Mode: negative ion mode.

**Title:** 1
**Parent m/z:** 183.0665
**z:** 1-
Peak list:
57.034	0.28 = C3H5O- loss of C6H6O3
59.014	1.00 = C2H3O2- loss of C7H8O2
68.996	0.21
94.981	0.06
109.066	0.19 = C7H9O- loss of C2H2O3
111.081	0.09 = C7H11O- loss of C2O3
112.040	0.09
112.986	0.26
121.066	0.59 = C8H9O- loss of CH2O3
123.045	0.16 = C7H7O2- loss of C2H4O2
139.076	0.43 = C8H11O2- loss of CO2
139.113	0.50
164.008	0.07
183.066	0.21 = C9H11O4- precursor
//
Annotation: Ion formula C9H11O4-; adduct and structure open. Confidence 0.99. RT 364 s. CE 40.

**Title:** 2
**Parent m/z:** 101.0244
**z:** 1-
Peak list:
57.034	1.00 = C3H5O- loss of CO2
58.983	0.09
59.014	0.29 = C2H3O2- loss of C2H2O
60.017	0.10
66.977	0.09
73.030	0.44 = C3H5O2- loss of CO
97.073	0.11
101.025	0.50 = C4H5O3- precursor
//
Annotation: Ion formula C4H5O3-; adduct and structure open. Confidence 1.00. RT 381 s. CE 40.

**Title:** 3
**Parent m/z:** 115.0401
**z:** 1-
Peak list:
55.906	0.12
71.014	0.58 = C3H3O2- loss of C2H4O
71.050	1.00 = C4H7O- loss of CO2
73.041	0.21
74.025	0.19
115.040	0.99 = C5H7O3- precursor
//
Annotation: Likely formula C5H8O3 ([M-H]-, ion C5H7O3-). Confidence 0.98. RT 343 s. CE 40.
Ranked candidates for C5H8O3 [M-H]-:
Levulinic acid, CC(=O)CCC(=O)O: 36%
dimethyloxirane-2-carboxylic acid, CC1(C)OC1C(=O)O: 4%
other: 60%

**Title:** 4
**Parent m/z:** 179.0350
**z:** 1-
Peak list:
59.014	1.00 = C2H3O2- loss of C7H4O2
78.919	0.04
80.917	0.08
91.056	0.14 = C7H7- loss of C2O4
135.045	0.19 = C8H7O2- loss of CO2
135.082	0.10
//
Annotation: Likely formula C9H8O4 ([M-H]-, ion C9H7O4-). Confidence 0.98. RT 350 s. CE 40.
Ranked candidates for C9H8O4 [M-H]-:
Aspirin, CC(=O)Oc1ccccc1C(=O)O: 50%
Phenylmalonic acid, O=C(O)C(C(=O)O)c1ccccc1: 22%
4-acetoxybenzoic acid, CC(=O)Oc1ccc(C(=O)O)cc1: 4%
other: 24%

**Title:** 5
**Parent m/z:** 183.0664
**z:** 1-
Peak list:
57.034	0.25 = C3H5O- loss of C6H6O3
59.014	1.00 = C2H3O2- loss of C7H8O2
68.996	0.12
87.009	0.11 = C3H3O3- loss of C6H8O
109.066	0.10 = C7H9O- loss of C2H2O3
112.986	0.18
121.066	0.48 = C8H9O- loss of CH2O3
123.045	0.15 = C7H7O2- loss of C2H4O2
124.054	0.06
139.077	0.41 = C8H11O2- loss of CO2
139.113	0.21
183.066	0.24 = C9H11O4- precursor
//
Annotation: Ion formula C9H11O4-; adduct and structure open. Confidence 0.99. RT 376 s. CE 40.

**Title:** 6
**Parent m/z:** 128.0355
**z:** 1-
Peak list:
58.890	0.01
82.030	0.04 = C4H4NO- loss of CH2O2
85.005	0.01
85.030	0.06 = C4H5O2- loss of HNCO
110.025	0.02 = C5H4NO2- loss of H2O
128.036	1.00 = C5H6NO3- precursor
//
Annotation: Ion formula C5H6NO3-; adduct and structure open. Confidence 1.00. RT 336 s. CE 40.

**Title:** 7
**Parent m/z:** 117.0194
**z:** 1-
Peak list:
59.014	0.23 = C2H3O2- loss of C2H2O2
71.050	0.67
73.030	1.00 = C3H5O2- loss of CO2
99.009	0.08 = C4H3O3- loss of H2O
99.926	0.45
117.020	0.32 = C4H5O4- precursor
//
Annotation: Ion formula C4H5O4-; adduct and structure open. Confidence 1.00. RT 353 s. CE 40.

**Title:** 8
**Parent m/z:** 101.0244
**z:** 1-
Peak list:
57.034	1.00 = C3H5O- loss of CO2
59.014	0.19 = C2H3O2- loss of C2H2O
60.017	0.14
73.030	0.30 = C3H5O2- loss of CO
101.024	0.37 = C4H5O3- precursor
//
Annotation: Ion formula C4H5O3-; adduct and structure open. Confidence 1.00. RT 369 s. CE 40.

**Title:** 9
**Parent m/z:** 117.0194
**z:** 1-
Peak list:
59.014	0.29 = C2H3O2- loss of C2H2O2
71.050	0.09
73.030	1.00 = C3H5O2- loss of CO2
99.009	0.14 = C4H3O3- loss of H2O
99.926	0.55
117.019	0.31 = C4H5O4- precursor
//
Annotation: Ion formula C4H5O4-; adduct and structure open. Confidence 1.00. RT 341 s. CE 40.

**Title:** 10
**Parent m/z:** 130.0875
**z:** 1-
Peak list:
70.972	0.01
85.066	0.04 = C5H9O- loss of CH3NO
88.041	0.02 = C3H6NO2- loss of C3H6
130.087	1.00 = C6H12NO2- precursor
//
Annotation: Ion formula C6H12NO2-; adduct and structure open. Confidence 0.99. RT 334 s. CE 40.

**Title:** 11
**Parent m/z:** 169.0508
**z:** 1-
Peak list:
56.047	0.06
57.034	0.28 = C3H5O- loss of C5H4O3
61.964	0.05
87.009	1.00 = C3H3O3- loss of C5H6O
94.975	0.07
97.066	0.10 = C6H9O- loss of C2O3
107.050	0.29 = C7H7O- loss of CH2O3
109.030	0.15 = C6H5O2- loss of C2H4O2
110.038	0.11 = C6H6O2-•
123.066	0.07
125.061	0.80 = C7H9O2- loss of CO2
125.097	0.43
132.868	0.14
134.866	0.42
151.059	0.18
169.051	0.17 = C8H9O4- precursor
//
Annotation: Ion formula C8H9O4-; adduct and structure open. Confidence 0.99. RT 379 s. CE 40.

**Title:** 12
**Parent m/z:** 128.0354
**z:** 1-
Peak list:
82.030	0.02 = C4H4NO- loss of CH2O2
110.025	0.02 = C5H4NO2- loss of H2O
116.096	0.02
128.036	1.00 = C5H6NO3- precursor
//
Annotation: Ion formula C5H6NO3-; adduct and structure open. Confidence 1.00. RT 348 s. CE 40.

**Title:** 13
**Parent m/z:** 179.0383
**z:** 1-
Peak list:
59.014	1.00 = C2H3O2- loss of C4H8O2S
71.014	0.31 = C3H3O2- loss of C3H8O2S
72.993	0.07 = C2HO3- loss of C4H10OS
73.030	0.06 = C3H5O2- loss of C3H6O2S
75.009	0.06 = C2H3O3- loss of C4H8OS
80.917	0.06
83.015	0.04 = C4H3O2- loss of C2H8O2S
85.030	0.10 = C4H5O2- loss of C2H6O2S
89.025	0.36 = C3H5O3- loss of C3H6OS
101.024	0.41 = C4H5O3- loss of C2H6OS
119.036	0.05 = C4H7O4- loss of C2H4S
119.050	0.08
137.098	0.09
163.007	0.05 = C5H7O4S- loss of CH4
163.061	0.07
//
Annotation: Likely formula C6H12O4S ([M-H]-, ion C6H11O4S-). Class: Organooxygen compounds. Confidence 0.85. RT 365 s. CE 40.
Ranked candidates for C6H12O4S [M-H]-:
S5-methyl-5-thio-ribose, CSCC1OC(O)C(O)C1O: 22%
2-(hydroxymethyl)-5-methylsulfanyloxolane-3,4-diol, CSC1OC(CO)C(O)C1O: 12%
2-(hydroxymethyl)-5-sulfanyloxane-3,4-diol, OCC1OCC(S)C(O)C1O: 3%
2-(sulfanylmethyl)oxane-3,4,5-triol, OC1COC(CS)C(O)C1O (in silico): 3%
other: 60%

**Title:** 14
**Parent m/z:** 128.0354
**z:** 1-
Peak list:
68.001	0.01
82.030	0.02 = C4H4NO- loss of CH2O2
85.030	0.02 = C4H5O2- loss of HNCO
128.036	1.00 = C5H6NO3- precursor
//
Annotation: Ion formula C5H6NO3-; adduct and structure open. Confidence 1.00. RT 360 s. CE 40.

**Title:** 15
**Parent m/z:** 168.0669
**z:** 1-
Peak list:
60.022	0.05
62.035	0.05
71.917	0.05
87.009	0.40
92.064	0.05
107.051	0.07
108.046	0.10 = C6H6NO- loss of C2H4O2
121.053	0.08
122.061	0.55 = C7H8NO- loss of CH2O2
125.061	0.07
132.868	0.35
138.057	0.13 = C7H8NO2- loss of CH2O
150.057	1.00 = C8H8NO2- loss of H2O
166.051	0.28
168.067	0.20 = C8H10NO3- precursor
//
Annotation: C8H11NO3, [M-H]-: pyridoxine or an isomer (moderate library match). c1nc(C)c(O)c(CO)c1CO. Class: Organoheterocyclic compounds / Pyridines and derivatives. RT 376 s. CE 40.

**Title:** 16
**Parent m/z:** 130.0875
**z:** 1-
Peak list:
55.066	0.01
59.014	0.10 = C2H3O2- loss of C4H9N
80.076	0.01
85.066	0.05 = C5H9O- loss of CH3NO
87.045	0.02 = C4H7O2- loss of C2H5N
88.041	0.02 = C3H6NO2- loss of C3H6
130.088	1.00 = C6H12NO2- precursor
//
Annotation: Ion formula C6H12NO2-; adduct and structure open. Confidence 1.00. RT 346 s. CE 40.

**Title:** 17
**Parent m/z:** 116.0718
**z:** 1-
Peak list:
57.028	0.01
59.014	0.02 = C2H3O2- loss of C3H7N
71.050	0.08 = C4H7O- loss of CH3NO
72.046	0.01 = C3H6NO- loss of C2H4O
73.030	0.06 = C3H5O2- loss of C2H5N
74.025	0.02 = C2H4NO2- loss of C3H6
89.015	0.02
90.111	0.01
91.064	0.01
98.025	0.02
99.926	0.05
116.072	1.00 = C5H10NO2- precursor
//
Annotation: Ion formula C5H10NO2-; adduct and structure open. Confidence 1.00. RT 372 s. CE 40.

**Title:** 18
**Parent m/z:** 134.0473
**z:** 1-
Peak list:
59.013	0.04
91.055	0.07
107.036	0.15 = C4H3N4- loss of HCN
134.047	1.00 = C5H4N5- precursor
//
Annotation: Ion formula C5H4N5-; adduct and structure open. Confidence 1.00. RT 340 s. CE 40.

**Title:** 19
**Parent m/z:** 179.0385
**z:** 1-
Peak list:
59.014	1.00 = C2H3O2- loss of C4H8O2S
71.014	0.38 = C3H3O2- loss of C3H8O2S
72.993	0.06 = C2HO3- loss of C4H10OS
85.030	0.09 = C4H5O2- loss of C2H6O2S
89.025	0.39 = C3H5O3- loss of C3H6OS
101.024	0.39 = C4H5O3- loss of C2H6OS
137.098	0.10
163.062	0.08
//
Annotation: Likely formula C6H12O4S ([M-H]-, ion C6H11O4S-). Class: Organooxygen compounds. Confidence 0.85. RT 377 s. CE 40.
Ranked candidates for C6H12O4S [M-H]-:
S5-methyl-5-thio-ribose, CSCC1OC(O)C(O)C1O: 22%
2-(hydroxymethyl)-5-methylsulfanyloxolane-3,4-diol, CSC1OC(CO)C(O)C1O: 12%
2-(hydroxymethyl)-5-sulfanyloxane-3,4-diol, OCC1OCC(S)C(O)C1O: 3%
2-(sulfanylmethyl)oxane-3,4,5-triol, OC1COC(CS)C(O)C1O (in silico): 3%
other: 60%

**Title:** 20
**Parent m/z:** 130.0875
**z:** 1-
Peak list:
59.014	0.36 = C2H3O2- loss of C4H9N
73.030	0.05 = C3H5O2- loss of C3H7N
87.045	0.05 = C4H7O2- loss of C2H5N
88.041	0.02 = C3H6NO2- loss of C3H6
130.088	1.00 = C6H12NO2- precursor
//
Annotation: Ion formula C6H12NO2-; adduct and structure open. Confidence 1.00. RT 370 s. CE 40.

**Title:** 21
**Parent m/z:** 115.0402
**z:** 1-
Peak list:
56.966	0.09
59.014	0.14 = C2H3O2- loss of C3H4O
71.014	0.27 = C3H3O2- loss of C2H4O
71.050	1.00 = C4H7O- loss of CO2
89.015	0.12
97.030	0.14 = C5H5O2- loss of H2O
97.931	0.17
115.040	0.81 = C5H7O3- precursor
//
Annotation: Likely formula C5H8O3 ([M-H]-, ion C5H7O3-). Confidence 0.92. RT 355 s. CE 40.
Ranked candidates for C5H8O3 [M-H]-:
5-oxopentanoate, O=CCCCC(=O)O: 17%
other: 83%

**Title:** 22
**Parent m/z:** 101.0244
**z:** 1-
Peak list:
57.035	1.00 = C3H5O- loss of CO2
59.014	0.55 = C2H3O2- loss of C2H2O
60.017	0.50
73.030	0.67 = C3H5O2- loss of CO
101.024	0.67 = C4H5O3- precursor
//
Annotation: Ion formula C4H5O3-; adduct and structure open. Confidence 1.00. RT 357 s. CE 40.

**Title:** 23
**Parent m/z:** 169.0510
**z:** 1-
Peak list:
57.034	1.00 = C3H5O- loss of C5H4O3
59.014	0.05 = C2H3O2- loss of C6H6O2
69.035	0.07 = C4H5O- loss of C4H4O3
81.071	0.04 = C6H9- loss of C2O4
83.051	0.05 = C5H7O- loss of C3H2O3
87.009	0.71 = C3H3O3- loss of C5H6O
97.066	0.10 = C6H9O- loss of C2O3
99.045	0.06 = C5H7O2- loss of C3H2O2
107.050	0.10 = C7H7O- loss of CH2O3
109.029	0.07 = C6H5O2- loss of C2H4O2
125.061	0.40 = C7H9O2- loss of CO2
125.097	0.54
132.868	0.14
134.866	0.40
169.051	0.06 = C8H9O4- precursor
//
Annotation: Ion formula C8H9O4-; adduct and structure open. Confidence 0.99. RT 367 s. CE 40.

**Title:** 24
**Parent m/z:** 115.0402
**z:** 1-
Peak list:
59.014	0.28 = C2H3O2- loss of C3H4O
71.014	0.09 = C3H3O2- loss of C2H4O
71.050	1.00 = C4H7O- loss of CO2
74.958	0.10
97.030	0.16 = C5H5O2- loss of H2O
115.040	0.83 = C5H7O3- precursor
//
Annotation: Likely formula C5H8O3 ([M-H]-, ion C5H7O3-). Confidence 0.97. RT 379 s. CE 40.
Ranked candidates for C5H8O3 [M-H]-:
5-oxopentanoate, O=CCCCC(=O)O: 34%
Levulinic acid, CC(=O)CCC(=O)O: 10%
other: 56%

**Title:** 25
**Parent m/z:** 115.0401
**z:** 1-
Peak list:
71.014	0.23 = C3H3O2- loss of C2H4O
71.050	1.00 = C4H7O- loss of CO2
97.030	0.11 = C5H5O2- loss of H2O
97.932	0.11
115.040	0.84 = C5H7O3- precursor
//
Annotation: Likely formula C5H8O3 ([M-H]-, ion C5H7O3-). Confidence 0.99. RT 367 s. CE 40.
Ranked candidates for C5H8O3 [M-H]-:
Levulinic acid, CC(=O)CCC(=O)O: 17%
5-oxopentanoate, O=CCCCC(=O)O: 15%
other: 68%

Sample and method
Species: Mus musculus
Mass spectrometer: Thermo Q Exactive Plus Orbitrap
Genotype: ApoE knockout
Material: bone marrow-derived macrophages
Treatment: untreated
Sample: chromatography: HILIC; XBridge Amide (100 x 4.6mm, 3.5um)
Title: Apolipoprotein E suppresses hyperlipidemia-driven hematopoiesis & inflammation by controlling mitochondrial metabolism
